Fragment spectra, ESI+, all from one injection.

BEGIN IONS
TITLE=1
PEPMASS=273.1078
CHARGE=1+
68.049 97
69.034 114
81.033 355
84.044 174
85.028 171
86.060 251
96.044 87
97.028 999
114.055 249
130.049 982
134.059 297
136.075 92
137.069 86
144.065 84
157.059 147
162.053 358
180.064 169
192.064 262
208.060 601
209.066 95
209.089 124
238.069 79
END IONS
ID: The ion is C11H17N2O6+. Confidence 0.99. Retention time: 39.6 min.
Peak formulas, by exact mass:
- 68.049 C4H6N+
- 69.034 C4H5O+
- 81.033 C5H5O+ (loss of C6H12N2O5)
- 84.044 C4H6NO+ (loss of C7H11NO5)
- 85.028 C4H5O2+ (loss of C7H12N2O4)
- 86.060 C4H8NO+ (loss of C7H9NO5)
- 96.044 C5H6NO+ (loss of C6H11NO5)
- 97.028 C5H5O2+ (loss of C6H12N2O4)
- 114.055 C5H8NO2+ (loss of C6H9NO4)
- 130.049 C5H8NO3+ (loss of C6H9NO3)
- 134.059 C8H8NO+ (loss of C3H9NO5)
- 136.075 C8H10NO+ (loss of C3H7NO5)
- 144.065 C6H10NO3+ (loss of C5H7NO3)
- 180.064 C9H10NO3+ (loss of C2H7NO3)
- 208.060 C10H10NO4+ (loss of CH7NO2)
- 238.069 C11H12NO5+ (loss of H2O + NH3)

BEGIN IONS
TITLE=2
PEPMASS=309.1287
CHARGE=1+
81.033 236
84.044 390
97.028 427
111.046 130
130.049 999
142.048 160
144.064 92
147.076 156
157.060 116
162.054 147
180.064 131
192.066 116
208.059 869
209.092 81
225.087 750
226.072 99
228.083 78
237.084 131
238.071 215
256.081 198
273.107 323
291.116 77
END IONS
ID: Likely formula C11H20N2O8 ([M+H]+, ion C11H21N2O8+). Class: Carboxylic acids and derivatives. Confidence 0.98. Retention time: 40.0 min.
Structure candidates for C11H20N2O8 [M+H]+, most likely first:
- 45% NC(=O)CCC(NCC(=O)C(O)C(O)C(O)CO)C(=O)O
- 3% NC(=O)CCC(NC(C=O)C(O)C(O)C(O)CO)C(=O)O (in silico)
- 52% something else
Peak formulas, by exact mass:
- 81.033 C5H5O+
- 84.044 C4H6NO+
- 97.028 C5H5O2+
- 130.049 C5H8NO3+ (loss of C6H13NO5)
- 147.076 C5H11N2O3+ (loss of C6H10O5)
- 157.060 C6H9N2O3+ (loss of C5H12O5)
- 162.054 C9H8NO2+ (loss of C2H13NO6)
- 192.066 C10H10NO3+ (loss of CH11NO5)
- 208.059 C10H10NO4+ (loss of CH11NO4)
- 209.092 C10H13N2O3+ (loss of CH8O5)
- 225.087 C10H13N2O4+ (loss of CH8O4)
- 226.072 C10H12NO5+ (loss of CH9NO3)
- 238.071 C11H12NO5+ (loss of H9NO3)
- 256.081 C11H14NO6+ (loss of 2 H2O + NH3)
- 273.107 C11H17N2O6+ (loss of 2 H2O)

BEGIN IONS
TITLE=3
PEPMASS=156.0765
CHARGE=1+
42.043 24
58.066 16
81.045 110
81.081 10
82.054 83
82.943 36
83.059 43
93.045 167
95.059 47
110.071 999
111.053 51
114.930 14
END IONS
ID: Putatively histidine (C6H9N3O2, [M+H]+): NC(Cc1c[nH]cn1)C(=O)O. Retention time: 39.7 min.
Peak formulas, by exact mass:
- 81.045 C4H5N2+ (*Cc1c[nH]cn1)
- 93.045 C5H5N2+ (loss of CH5NO2)
- 110.071 C5H8N3+ histidine immonium

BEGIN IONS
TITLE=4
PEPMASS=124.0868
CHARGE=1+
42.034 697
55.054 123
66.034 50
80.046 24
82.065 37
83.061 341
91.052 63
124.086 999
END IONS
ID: The ion is C6H10N3+. Confidence 0.98. Retention time: 40.0 min.
Peak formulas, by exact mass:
- 42.034 C2H4N+ (loss of C4H6N2)
- 55.054 C4H7+ (loss of C2H3N3)
- 66.034 C4H4N+ (loss of C2H6N2)
- 82.065 C5H8N+ (loss of CH2N2)
- 83.061 C4H7N2+ (loss of C2H3N)
- 124.086 C6H10N3+ (precursor)

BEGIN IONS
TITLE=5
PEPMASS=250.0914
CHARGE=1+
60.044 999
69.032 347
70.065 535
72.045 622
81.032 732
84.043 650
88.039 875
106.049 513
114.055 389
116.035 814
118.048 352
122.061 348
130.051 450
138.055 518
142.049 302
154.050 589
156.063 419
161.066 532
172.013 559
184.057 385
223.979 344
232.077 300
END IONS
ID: The ion is C9H16NO7+. Confidence 0.96. Retention time: 40.3 min.
Structure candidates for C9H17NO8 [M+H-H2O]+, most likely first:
- 9% O=CC(NC(CO)C(=O)O)C(O)C(O)C(O)CO (in silico)
- 8% O=C(O)C(CO)NCC(=O)C(O)C(O)C(O)CO
- 5% N-(1-Deoxy-1-fructosyl)serine, O=C(O)C(CO)NCC1(O)OC(CO)C(O)C1O
- 3% O=C(O)C(CO)NC1OC(CO)C(O)C(O)C1O
- 75% something else
Peak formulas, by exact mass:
- 60.044 C2H6NO+ (loss of C7H10O6)
- 70.065 C4H8N+ (loss of C5H8O7)
- 72.045 C3H6NO+ (loss of C6H10O6)
- 88.039 C3H6NO2+ (loss of C6H10O5)
- 106.049 C3H8NO3+ (loss of C6H8O4)
- 114.055 C5H8NO2+ (loss of C4H8O5)
- 116.035 C4H6NO3+ (loss of C5H10O4)
- 138.055 C7H8NO2+ (loss of C2H8O5)
- 154.050 C7H8NO3+ (loss of C2H8O4)

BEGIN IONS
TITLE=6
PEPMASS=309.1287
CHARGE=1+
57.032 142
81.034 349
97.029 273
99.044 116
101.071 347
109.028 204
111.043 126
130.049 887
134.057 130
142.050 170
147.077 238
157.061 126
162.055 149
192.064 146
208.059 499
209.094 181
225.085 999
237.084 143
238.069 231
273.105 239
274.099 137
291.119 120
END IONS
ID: Likely formula C11H20N2O8 ([M+H]+, ion C11H21N2O8+). Confidence 0.95. Retention time: 40.5 min.
Structure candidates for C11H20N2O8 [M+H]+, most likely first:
- 45% NC(=O)CCC(NCC(=O)C(O)C(O)C(O)CO)C(=O)O
- 3% NC(=O)CCC(NC(C=O)C(O)C(O)C(O)CO)C(=O)O (in silico)
- 52% something else
Peak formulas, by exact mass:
- 57.032 C3H5O+
- 81.034 C5H5O+
- 97.029 C5H5O2+
- 99.044 C5H7O2+
- 101.071 C4H9N2O+
- 109.028 C6H5O2+
- 111.043 C6H7O2+ (loss of C5H14N2O6)
- 130.049 C5H8NO3+ (loss of C6H13NO5)
- 142.050 C6H8NO3+ (loss of C5H13NO5)
- 147.077 C5H11N2O3+ (loss of C6H10O5)
- 157.061 C6H9N2O3+ (loss of C5H12O5)
- 162.055 C9H8NO2+ (loss of C2H13NO6)
- 208.059 C10H10NO4+ (loss of CH11NO4)
- 238.069 C11H12NO5+ (loss of H9NO3)
- 291.119 C11H19N2O7+ (loss of H2O)

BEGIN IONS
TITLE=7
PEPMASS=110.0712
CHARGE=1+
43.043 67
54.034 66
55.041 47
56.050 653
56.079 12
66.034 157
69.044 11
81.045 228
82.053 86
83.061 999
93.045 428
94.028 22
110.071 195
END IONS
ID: Likely formula C5H7N3 ([M+H]+, ion C5H8N3+). Confidence 0.89. Retention time: 40.1 min.
Structure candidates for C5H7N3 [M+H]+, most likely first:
- 7% 2-(1H-imidazol-5-yl)ethenamine, NC=Cc1cnc[nH]1
- 4% 3,4-diaminopyridine, N=c1cc[nH]cc1N
- 89% something else
Peak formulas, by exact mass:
- 54.034 C3H4N+ (loss of C2H4N2)
- 56.050 C3H6N+ (loss of C2H2N2)
- 66.034 C4H4N+ (loss of CH4N2)
- 81.045 C4H5N2+ (loss of CH3N)
- 83.061 C4H7N2+ (loss of HCN)
- 93.045 C5H5N2+ (loss of NH3)
- 110.071 C5H8N3+ (precursor)

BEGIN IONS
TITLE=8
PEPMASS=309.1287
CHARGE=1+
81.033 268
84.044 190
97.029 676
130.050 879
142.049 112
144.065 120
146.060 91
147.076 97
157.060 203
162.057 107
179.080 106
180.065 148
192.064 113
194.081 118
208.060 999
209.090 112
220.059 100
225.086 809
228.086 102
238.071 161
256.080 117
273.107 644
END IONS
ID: Likely formula C11H20N2O8 ([M+H]+, ion C11H21N2O8+). Class: Carboxylic acids and derivatives. Confidence 0.98. Retention time: 40.0 min.
Structure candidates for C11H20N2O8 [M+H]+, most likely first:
- 45% NC(=O)CCC(NCC(=O)C(O)C(O)C(O)CO)C(=O)O
- 3% NC(=O)CCC(NC(C=O)C(O)C(O)C(O)CO)C(=O)O (in silico)
- 52% something else
Peak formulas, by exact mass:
- 81.033 C5H5O+
- 84.044 C4H6NO+
- 97.029 C5H5O2+
- 130.050 C5H8NO3+ (loss of C6H13NO5)
- 142.049 C6H8NO3+ (loss of C5H13NO5)
- 144.065 C6H10NO3+ (loss of C5H11NO5)
- 146.060 C9H8NO+ (loss of C2H13NO7)
- 147.076 C5H11N2O3+ (loss of C6H10O5)
- 157.060 C6H9N2O3+ (loss of C5H12O5)
- 180.065 C9H10NO3+ (loss of C2H11NO5)
- 192.064 C10H10NO3+ (loss of CH11NO5)
- 194.081 C10H12NO3+ (loss of CH9NO5)
- 208.060 C10H10NO4+ (loss of CH11NO4)
- 220.059 C11H10NO4+ (loss of H11NO4)
- 225.086 C10H13N2O4+ (loss of CH8O4)
- 228.086 C10H14NO5+ (loss of CH7NO3)
- 238.071 C11H12NO5+ (loss of H9NO3)
- 256.080 C11H14NO6+ (loss of 2 H2O + NH3)
- 273.107 C11H17N2O6+ (loss of 2 H2O)

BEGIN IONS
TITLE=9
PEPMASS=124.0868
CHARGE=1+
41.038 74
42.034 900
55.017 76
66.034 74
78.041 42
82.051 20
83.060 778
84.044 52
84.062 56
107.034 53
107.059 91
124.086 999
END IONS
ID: The ion is C6H10N3+. Confidence 0.98. Retention time: 39.5 min.
Peak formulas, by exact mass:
- 41.038 C3H5+ (loss of C3H5N3)
- 42.034 C2H4N+ (loss of C4H6N2)
- 66.034 C4H4N+ (loss of C2H6N2)
- 83.060 C4H7N2+ (loss of C2H3N)
- 124.086 C6H10N3+ (precursor)

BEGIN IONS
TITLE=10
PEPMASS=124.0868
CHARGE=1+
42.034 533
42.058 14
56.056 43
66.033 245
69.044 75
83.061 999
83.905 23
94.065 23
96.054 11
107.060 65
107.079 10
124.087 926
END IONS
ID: The ion is C6H10N3+. Confidence 1.00. Retention time: 40.6 min.
Peak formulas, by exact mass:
- 42.034 C2H4N+ (loss of C4H6N2)
- 66.033 C4H4N+ (loss of C2H6N2)
- 69.044 C3H5N2+ (loss of C3H5N)
- 83.061 C4H7N2+ (loss of C2H3N)
- 107.060 C6H7N2+ (loss of NH3)
- 124.087 C6H10N3+ (precursor)

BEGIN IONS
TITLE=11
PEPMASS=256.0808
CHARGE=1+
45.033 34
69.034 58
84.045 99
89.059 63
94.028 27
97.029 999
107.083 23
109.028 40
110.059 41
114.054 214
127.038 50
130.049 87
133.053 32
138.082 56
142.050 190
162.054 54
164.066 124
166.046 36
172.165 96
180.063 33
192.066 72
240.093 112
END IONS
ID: The ion is C11H14NO6+. Class: Carboxylic acids and derivatives. Confidence 0.99. Retention time: 39.4 min.
Peak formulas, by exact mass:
- 69.034 C4H5O+ (loss of C7H9NO5)
- 84.045 C4H6NO+ (loss of C7H8O5)
- 89.059 C4H9O2+ (loss of C7H5NO4)
- 97.029 C5H5O2+ (loss of C6H9NO4)
- 114.054 C5H8NO2+ (loss of C6H6O4)
- 127.038 C6H7O3+ (loss of C5H7NO3)
- 142.050 C6H8NO3+ (loss of C5H6O3)
- 162.054 C9H8NO2+ (loss of C2H6O4)
- 192.066 C10H10NO3+ (loss of CH2O2 + H2O)

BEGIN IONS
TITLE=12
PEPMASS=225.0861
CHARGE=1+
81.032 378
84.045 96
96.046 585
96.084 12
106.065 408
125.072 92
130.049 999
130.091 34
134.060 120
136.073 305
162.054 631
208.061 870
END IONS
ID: The ion is C10H13N2O4+. Confidence 1.00. Retention time: 39.9 min.
Peak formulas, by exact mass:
- 81.032 C5H5O+ (loss of C5H8N2O3)
- 84.045 C4H6NO+ (loss of C6H7NO3)
- 106.065 C7H8N+ (loss of C3H5NO4)
- 130.049 C5H8NO3+ (loss of C5H5NO)
- 134.060 C8H8NO+ (loss of C2H5NO3)
- 162.054 C9H8NO2+ (loss of CH5NO2)
- 208.061 C10H10NO4+ (loss of NH3)

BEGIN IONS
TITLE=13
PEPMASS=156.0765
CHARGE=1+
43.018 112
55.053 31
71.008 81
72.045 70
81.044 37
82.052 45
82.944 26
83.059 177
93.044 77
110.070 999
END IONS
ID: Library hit: histidine; C6H9N3O2; [M+H]+; NC(Cc1c[nH]cn1)C(=O)O. Retention time: 40.3 min.
Peak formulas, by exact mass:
- 81.044 C4H5N2+ (*Cc1c[nH]cn1)
- 93.044 C5H5N2+ (loss of CH5NO2)
- 110.070 C5H8N3+ histidine immonium

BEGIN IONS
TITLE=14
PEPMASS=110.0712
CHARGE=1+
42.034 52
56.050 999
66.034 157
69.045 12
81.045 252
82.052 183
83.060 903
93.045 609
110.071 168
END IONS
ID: Likely formula C5H7N3 ([M+H]+, ion C5H8N3+). Confidence 0.89. Retention time: 39.6 min.
Structure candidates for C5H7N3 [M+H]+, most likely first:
- 7% 2-(1H-imidazol-5-yl)ethenamine, NC=Cc1cnc[nH]1
- 4% 3,4-diaminopyridine, N=c1cc[nH]cc1N
- 89% something else
Peak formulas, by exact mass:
- 42.034 C2H4N+ (loss of C3H4N2)
- 56.050 C3H6N+ (loss of C2H2N2)
- 66.034 C4H4N+ (loss of CH4N2)
- 81.045 C4H5N2+ (loss of CH3N)
- 83.060 C4H7N2+ (loss of HCN)
- 93.045 C5H5N2+ (loss of NH3)
- 110.071 C5H8N3+ (precursor)

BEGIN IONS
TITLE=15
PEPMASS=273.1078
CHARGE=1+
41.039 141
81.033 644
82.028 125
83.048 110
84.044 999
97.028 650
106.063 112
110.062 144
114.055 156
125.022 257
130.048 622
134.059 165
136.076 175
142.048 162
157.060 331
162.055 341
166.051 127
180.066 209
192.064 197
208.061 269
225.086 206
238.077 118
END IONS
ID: The ion is C11H17N2O6+. Confidence 0.99. Retention time: 39.0 min.
Peak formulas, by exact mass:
- 41.039 C3H5+
- 81.033 C5H5O+ (loss of C6H12N2O5)
- 82.028 C4H4NO+ (loss of C7H13NO5)
- 84.044 C4H6NO+ (loss of C7H11NO5)
- 97.028 C5H5O2+ (loss of C6H12N2O4)
- 114.055 C5H8NO2+ (loss of C6H9NO4)
- 125.022 C6H5O3+ (loss of C5H12N2O3)
- 134.059 C8H8NO+ (loss of C3H9NO5)
- 136.076 C8H10NO+ (loss of C3H7NO5)
- 157.060 C6H9N2O3+ (loss of C5H8O3)
- 162.055 C9H8NO2+ (loss of C2H9NO4)
- 166.051 C8H8NO3+ (loss of C3H9NO3)
- 180.066 C9H10NO3+ (loss of C2H7NO3)
- 192.064 C10H10NO3+ (loss of CH7NO3)
- 208.061 C10H10NO4+ (loss of CH7NO2)
- 225.086 C10H13N2O4+ (loss of CH4O2)

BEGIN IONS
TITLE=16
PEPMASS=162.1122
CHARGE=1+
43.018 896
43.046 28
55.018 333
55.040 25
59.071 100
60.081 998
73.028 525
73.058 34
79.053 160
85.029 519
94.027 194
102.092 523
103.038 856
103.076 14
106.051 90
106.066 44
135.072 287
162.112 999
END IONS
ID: The ion is C7H16NO3+. Class: Organonitrogen compounds. Confidence 1.00. Retention time: 39.9 min.
Peak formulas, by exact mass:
- 43.018 C2H3O+ (loss of C5H13NO2)
- 55.018 C3H3O+ (loss of C4H13NO2)
- 60.081 C3H10N+ (loss of C4H6O3)
- 73.028 C3H5O2+ (loss of C4H11NO)
- 79.053 C6H7+ (loss of CH9NO3)
- 102.092 C5H12NO+ (loss of C2H4O2)
- 106.051 C3H8NO3+ (loss of C4H8)
- 162.112 C7H16NO3+ (precursor)

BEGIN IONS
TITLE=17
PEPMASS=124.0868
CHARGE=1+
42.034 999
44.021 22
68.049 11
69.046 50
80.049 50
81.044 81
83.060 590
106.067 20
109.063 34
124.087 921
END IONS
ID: The ion is C6H10N3+. Confidence 1.00. Retention time: 39.5 min.
Peak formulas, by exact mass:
- 42.034 C2H4N+ (loss of C4H6N2)
- 69.046 C3H5N2+ (loss of C3H5N)
- 80.049 C5H6N+ (loss of CH4N2)
- 81.044 C4H5N2+ (loss of C2H5N)
- 83.060 C4H7N2+ (loss of C2H3N)
- 124.087 C6H10N3+ (precursor)

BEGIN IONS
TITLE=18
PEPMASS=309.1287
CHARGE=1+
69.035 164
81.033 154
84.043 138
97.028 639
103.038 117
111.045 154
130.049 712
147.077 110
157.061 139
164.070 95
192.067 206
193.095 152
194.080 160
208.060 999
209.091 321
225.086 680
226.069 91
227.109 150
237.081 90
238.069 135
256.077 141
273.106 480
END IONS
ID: Likely formula C11H20N2O8 ([M+H]+, ion C11H21N2O8+). Class: Carboxylic acids and derivatives. Confidence 0.95. Retention time: 40.5 min.
Structure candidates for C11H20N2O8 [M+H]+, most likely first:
- 45% NC(=O)CCC(NCC(=O)C(O)C(O)C(O)CO)C(=O)O
- 3% NC(=O)CCC(NC(C=O)C(O)C(O)C(O)CO)C(=O)O (in silico)
- 52% something else
Peak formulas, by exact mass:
- 81.033 C5H5O+
- 97.028 C5H5O2+
- 103.038 C4H7O3+
- 111.045 C6H7O2+ (loss of C5H14N2O6)
- 130.049 C5H8NO3+ (loss of C6H13NO5)
- 147.077 C5H11N2O3+ (loss of C6H10O5)
- 157.061 C6H9N2O3+ (loss of C5H12O5)
- 164.070 C9H10NO2+ (loss of C2H11NO6)
- 208.060 C10H10NO4+ (loss of CH11NO4)
- 209.091 C10H13N2O3+ (loss of CH8O5)
- 225.086 C10H13N2O4+ (loss of CH8O4)
- 226.069 C10H12NO5+ (loss of CH9NO3)

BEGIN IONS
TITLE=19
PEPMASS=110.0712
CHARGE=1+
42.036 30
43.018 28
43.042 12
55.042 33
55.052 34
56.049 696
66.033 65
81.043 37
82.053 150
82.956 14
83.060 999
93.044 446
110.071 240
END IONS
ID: Likely formula C5H7N3 ([M+H]+, ion C5H8N3+). Confidence 0.89. Retention time: 39.6 min.
Structure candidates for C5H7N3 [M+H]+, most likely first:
- 7% 2-(1H-imidazol-5-yl)ethenamine, NC=Cc1cnc[nH]1
- 4% 3,4-diaminopyridine, N=c1cc[nH]cc1N
- 89% something else
Peak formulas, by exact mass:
- 56.049 C3H6N+ (loss of C2H2N2)
- 83.060 C4H7N2+ (loss of HCN)
- 93.044 C5H5N2+ (loss of NH3)
- 110.071 C5H8N3+ (precursor)

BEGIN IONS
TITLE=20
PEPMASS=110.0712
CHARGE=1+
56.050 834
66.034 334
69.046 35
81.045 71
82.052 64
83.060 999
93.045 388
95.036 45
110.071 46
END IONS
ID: Likely formula C5H7N3 ([M+H]+, ion C5H8N3+). Confidence 0.88. Retention time: 40.1 min.
Structure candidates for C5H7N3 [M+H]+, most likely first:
- 7% 2-(1H-imidazol-5-yl)ethenamine, NC=Cc1cnc[nH]1
- 4% 3,4-diaminopyridine, N=c1cc[nH]cc1N
- 89% something else
Peak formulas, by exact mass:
- 56.050 C3H6N+ (loss of C2H2N2)
- 66.034 C4H4N+ (loss of CH4N2)
- 81.045 C4H5N2+ (loss of CH3N)
- 83.060 C4H7N2+ (loss of HCN)
- 93.045 C5H5N2+ (loss of NH3)
- 110.071 C5H8N3+ (precursor)

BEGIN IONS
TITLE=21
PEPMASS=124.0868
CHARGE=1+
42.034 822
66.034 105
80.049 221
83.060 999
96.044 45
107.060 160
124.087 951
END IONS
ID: The ion is C6H10N3+. Confidence 1.00. Retention time: 40.0 min.
Peak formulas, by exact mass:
- 42.034 C2H4N+ (loss of C4H6N2)
- 66.034 C4H4N+ (loss of C2H6N2)
- 80.049 C5H6N+ (loss of CH4N2)
- 83.060 C4H7N2+ (loss of C2H3N)
- 107.060 C6H7N2+ (loss of NH3)
- 124.087 C6H10N3+ (precursor)

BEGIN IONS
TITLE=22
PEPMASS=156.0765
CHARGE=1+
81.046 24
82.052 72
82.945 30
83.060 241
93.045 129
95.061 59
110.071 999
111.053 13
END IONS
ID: [M+H]+, C6H9N3O2, NC(Cc1c[nH]cn1)C(=O)O, histidine [level 2]. Retention time: 39.1 min.
Peak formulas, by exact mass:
- 83.060 C4H7N2+ (*Cc1c[nH]cn1)
- 93.045 C5H5N2+ (loss of CH5NO2)
- 95.061 C5H7N2+ (loss of CH3NO2)
- 110.071 C5H8N3+ histidine immonium

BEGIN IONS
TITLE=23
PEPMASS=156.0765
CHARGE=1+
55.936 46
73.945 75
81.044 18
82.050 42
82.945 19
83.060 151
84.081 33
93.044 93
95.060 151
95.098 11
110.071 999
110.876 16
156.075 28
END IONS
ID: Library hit: histidine; C6H9N3O2; [M+H]+; NC(Cc1c[nH]cn1)C(=O)O. Retention time: 39.7 min.
Peak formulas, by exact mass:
- 81.044 C4H5N2+ (*Cc1c[nH]cn1)
- 83.060 C4H7N2+ (*Cc1c[nH]cn1)
- 93.044 C5H5N2+ (loss of CH5NO2)
- 95.060 C5H7N2+ (loss of CH3NO2)
- 110.071 C5H8N3+ histidine immonium
- 156.075 C6H10N3O2+ (precursor)

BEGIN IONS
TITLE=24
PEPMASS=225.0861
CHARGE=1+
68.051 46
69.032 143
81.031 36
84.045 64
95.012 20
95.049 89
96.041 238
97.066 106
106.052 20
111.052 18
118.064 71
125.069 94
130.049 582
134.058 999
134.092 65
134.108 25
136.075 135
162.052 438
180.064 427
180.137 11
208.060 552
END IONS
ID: Likely formula C10H12N2O4 ([M+H]+, ion C10H13N2O4+). Confidence 0.93. Retention time: 39.3 min.
Structure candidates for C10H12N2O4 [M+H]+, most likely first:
- 19% NC(=O)CCC(N=Cc1ccco1)C(=O)O (in silico)
- 81% something else
Peak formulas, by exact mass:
- 84.045 C4H6NO+ (loss of C6H7NO3)
- 95.049 C6H7O+ (loss of C4H6N2O3)
- 97.066 C6H9O+ (loss of C4H4N2O3)
- 118.064 C8H8N+ (loss of C2H5NO4)
- 130.049 C5H8NO3+ (loss of C5H5NO)
- 136.075 C8H10NO+ (loss of C2H3NO3)
- 208.060 C10H10NO4+ (loss of NH3)

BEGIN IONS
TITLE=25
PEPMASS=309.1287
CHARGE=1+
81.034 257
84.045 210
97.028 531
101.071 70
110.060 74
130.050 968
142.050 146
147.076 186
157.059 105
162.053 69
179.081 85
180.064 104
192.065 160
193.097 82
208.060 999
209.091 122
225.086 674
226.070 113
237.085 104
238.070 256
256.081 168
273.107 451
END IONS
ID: Likely formula C11H20N2O8 ([M+H]+, ion C11H21N2O8+). Confidence 0.99. Retention time: 39.4 min.
Structure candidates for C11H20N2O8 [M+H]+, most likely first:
- 45% NC(=O)CCC(NCC(=O)C(O)C(O)C(O)CO)C(=O)O
- 3% NC(=O)CCC(NC(C=O)C(O)C(O)C(O)CO)C(=O)O (in silico)
- 52% something else
Peak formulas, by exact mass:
- 81.034 C5H5O+
- 84.045 C4H6NO+
- 97.028 C5H5O2+
- 101.071 C4H9N2O+
- 110.060 C6H8NO+ (loss of C5H13NO7)
- 130.050 C5H8NO3+ (loss of C6H13NO5)
- 142.050 C6H8NO3+ (loss of C5H13NO5)
- 147.076 C5H11N2O3+ (loss of C6H10O5)
- 179.081 C9H11N2O2+ (loss of C2H10O6)
- 180.064 C9H10NO3+ (loss of C2H11NO5)
- 192.065 C10H10NO3+ (loss of CH11NO5)
- 193.097 C10H13N2O2+ (loss of CH8O6)
- 208.060 C10H10NO4+ (loss of CH11NO4)
- 209.091 C10H13N2O3+ (loss of CH8O5)
- 225.086 C10H13N2O4+ (loss of CH8O4)
- 226.070 C10H12NO5+ (loss of CH9NO3)
- 238.070 C11H12NO5+ (loss of H9NO3)
- 256.081 C11H14NO6+ (loss of 2 H2O + NH3)
- 273.107 C11H17N2O6+ (loss of 2 H2O)

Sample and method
Organism: Homo sapiens
Mass spectrometer: 6545 Q-TOF LC/MS
Dose: 8 uL injection
Project: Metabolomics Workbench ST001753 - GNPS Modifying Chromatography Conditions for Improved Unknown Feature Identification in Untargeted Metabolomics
